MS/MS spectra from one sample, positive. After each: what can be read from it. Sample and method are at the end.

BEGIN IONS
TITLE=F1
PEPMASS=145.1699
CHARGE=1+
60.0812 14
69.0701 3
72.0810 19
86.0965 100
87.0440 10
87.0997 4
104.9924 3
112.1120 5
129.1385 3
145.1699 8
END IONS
Composition C8H21N2+; not identified further. Likely class: Organonitrogen compounds. (p = 0.99). Observed at 0.2 min.
Peak assignments: 145.1699 C8H21N2+ precursor | 86.0965 C5H12N+ loss of C3H9N | 72.0810 C4H10N+ loss of C4H11N | 60.0812 C3H10N+ loss of C5H11N
Candidates for C8H21N2 [M]+, with the chance of each: C[N+](C)(C)CCCCCN (0.45) | other (0.55)

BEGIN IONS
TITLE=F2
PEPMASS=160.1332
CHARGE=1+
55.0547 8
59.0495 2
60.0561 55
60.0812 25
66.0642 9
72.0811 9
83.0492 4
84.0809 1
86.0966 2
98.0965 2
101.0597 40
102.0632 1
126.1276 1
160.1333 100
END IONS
Composition C8H18NO2+; not identified further. (p = 0.99). Observed at 0.3 min.
Peak assignments: 160.1333 C8H18NO2+ precursor | 101.0597 C5H9O2+ loss of C3H9N | 98.0965 C6H12N+ loss of C2H6O2 | 83.0492 C5H7O+ loss of C3H11NO | 72.0811 C4H10N+ loss of C4H8O2 | 60.0812 C3H10N+ | 55.0547 C4H7+

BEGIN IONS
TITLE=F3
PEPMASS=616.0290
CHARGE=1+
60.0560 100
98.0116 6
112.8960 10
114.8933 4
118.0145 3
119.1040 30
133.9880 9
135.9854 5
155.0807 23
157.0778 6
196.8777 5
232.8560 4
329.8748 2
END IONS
No annotation. Observed at 0.3 min.

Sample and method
Source: Homo sapiens
Acquired on: Q Exactive
Preparation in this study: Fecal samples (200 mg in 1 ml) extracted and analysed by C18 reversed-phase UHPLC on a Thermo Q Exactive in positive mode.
Treatment: stored in buffer
Material: stool
Method: C18 RP UHPLC positive, Q Exactive
Data set: Neurogerm Core buffer-stored samples.
Repository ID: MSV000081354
